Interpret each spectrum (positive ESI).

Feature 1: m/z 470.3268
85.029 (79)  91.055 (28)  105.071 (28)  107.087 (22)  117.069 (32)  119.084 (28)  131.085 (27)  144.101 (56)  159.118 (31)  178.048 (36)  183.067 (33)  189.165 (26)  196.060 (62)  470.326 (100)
Ion formula C29H44NO4+; adduct and structure open. Estimated probability 0.98. Eluted at 7.1 min.
Annotated peaks: 470.326 = precursor; 196.060 = C9H10NO4+; 183.067 = C12H9NO+•; 159.118 = C12H15+; 144.101 = C7H14NO2+; 131.085 = C10H11+; 117.069 = C9H9+; 91.055 = C7H7+; 85.029 = C4H5O2+

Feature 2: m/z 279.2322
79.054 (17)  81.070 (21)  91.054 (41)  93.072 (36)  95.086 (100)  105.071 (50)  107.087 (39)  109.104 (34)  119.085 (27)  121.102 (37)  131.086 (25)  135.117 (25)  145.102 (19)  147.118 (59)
Ion formula C18H31O2+; adduct and structure open. Estimated probability 0.99. Eluted at 8.7 min.
Annotated peaks: 147.118 = C11H15+ loss of C7H16O2; 145.102 = C11H13+ loss of C7H18O2; 135.117 = C10H15+ loss of C8H16O2; 131.086 = C10H11+ loss of C8H20O2; 121.102 = C9H13+ loss of C9H18O2; 119.085 = C9H11+ loss of C9H20O2; 107.087 = C8H11+ loss of C10H20O2; 105.071 = C8H9+ loss of C10H22O2; 95.086 = C7H11+ loss of C11H20O2; 91.054 = C7H7+ loss of C11H24O2; 81.070 = C6H9+ loss of C12H22O2; 79.054 = C6H7+

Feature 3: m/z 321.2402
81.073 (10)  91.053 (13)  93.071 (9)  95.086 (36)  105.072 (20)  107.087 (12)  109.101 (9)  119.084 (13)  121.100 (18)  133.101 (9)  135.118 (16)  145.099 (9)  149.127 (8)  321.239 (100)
Ion formula C18H34NaO3+; adduct and structure open. Estimated probability 0.90. Eluted at 9.4 min.
Annotated peaks: 321.239 = precursor; 135.118 = C10H15+ loss of C8H19NaO3; 133.101 = C10H13+ loss of C8H21NaO3; 109.101 = C8H13+; 95.086 = C7H11+; 93.071 = C7H9+
Candidates for C18H34O3 [M+Na]+, with the chance of each: 0.06 rosaprostol, CCCCCCC1CCC(O)C1CCCCCCC(=O)O; 0.94 not listed

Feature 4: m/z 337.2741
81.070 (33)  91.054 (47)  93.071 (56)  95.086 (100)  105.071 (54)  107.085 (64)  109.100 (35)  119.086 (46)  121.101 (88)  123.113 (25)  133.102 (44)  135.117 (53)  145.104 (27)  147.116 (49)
Ion formula C21H37O3+; adduct and structure open. Estimated probability 1.00. Eluted at 9.7 min.
Annotated peaks: 135.117 = C10H15+; 133.102 = C10H13+; 121.101 = C9H13+; 119.086 = C9H11+; 109.100 = C8H13+; 107.085 = C8H11+; 95.086 = C7H11+; 93.071 = C7H9+; 91.054 = C7H7+; 81.070 = C6H9+

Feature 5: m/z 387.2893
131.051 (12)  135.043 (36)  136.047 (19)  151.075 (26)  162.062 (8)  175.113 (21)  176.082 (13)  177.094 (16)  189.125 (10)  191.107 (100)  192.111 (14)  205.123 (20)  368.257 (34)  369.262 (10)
Ion formula C25H39O3+; adduct and structure open. Another ion of the same compound would help confirm this. Estimated probability 0.92. Eluted at 10.0 min.
Annotated peaks: 205.123 = C13H17O2+ loss of C12H22O; 191.107 = C12H15O2+ loss of C13H24O; 175.113 = C12H15O+; 151.075 = C9H11O2+; 135.043 = C8H7O2+

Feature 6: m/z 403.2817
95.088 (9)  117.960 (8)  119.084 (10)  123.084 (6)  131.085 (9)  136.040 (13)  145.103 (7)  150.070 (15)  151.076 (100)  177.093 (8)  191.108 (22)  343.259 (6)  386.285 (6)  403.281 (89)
Ion formula C23H40NaO4+; adduct and structure open. Another ion of the same compound would help confirm this. Estimated probability 0.90. Eluted at 10.1 min.
Annotated peaks: 403.281 = precursor; 191.108 = C12H15O2+; 151.076 = C9H11O2+; 131.085 = C10H11+

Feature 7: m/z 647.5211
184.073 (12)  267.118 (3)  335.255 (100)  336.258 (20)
Ion formula C38H72NaO6+; adduct and structure open. Estimated probability 0.94. Eluted at 11.6 min.
Annotated peaks: 335.255 = C19H36NaO3+; 184.073 = C9H12O4+•

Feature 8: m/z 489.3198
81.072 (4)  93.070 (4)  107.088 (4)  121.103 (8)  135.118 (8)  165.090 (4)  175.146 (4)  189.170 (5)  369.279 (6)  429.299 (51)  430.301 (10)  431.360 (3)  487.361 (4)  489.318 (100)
Likely formula C27H46O6 ([M+Na]+, ion C27H46NaO6+). Likely class: Prenol lipids. Estimated probability 0.93. Eluted at 13.3 min.
Annotated peaks: 489.318 = precursor; 429.299 = C25H42NaO4+ loss of C2H4O2; 369.279 = C25H37O2+ loss of C2H9NaO4; 165.090 = C8H14NaO2+; 135.118 = C10H15+; 93.070 = C7H9+

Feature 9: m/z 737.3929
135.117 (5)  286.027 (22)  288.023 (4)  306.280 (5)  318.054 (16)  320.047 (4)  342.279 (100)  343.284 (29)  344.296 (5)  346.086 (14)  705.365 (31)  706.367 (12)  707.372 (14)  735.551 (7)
Best formula C41H49FN8O4 as [M+H]+; not identified further. Eluted at 14.5 min.
Annotated peaks: 705.365 = C40H46FN8O3+ loss of CH4O; 135.117 = C10H15+

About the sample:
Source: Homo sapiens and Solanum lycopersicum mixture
Instrument: maXis
Sample metadata: extract: 70/30 methanol/water, SPE Oasis HLB; serum percent: 25; material: mixture of human serum (NIST SRM 1950), human fecal extracts and tomato seedling extract
Dataset: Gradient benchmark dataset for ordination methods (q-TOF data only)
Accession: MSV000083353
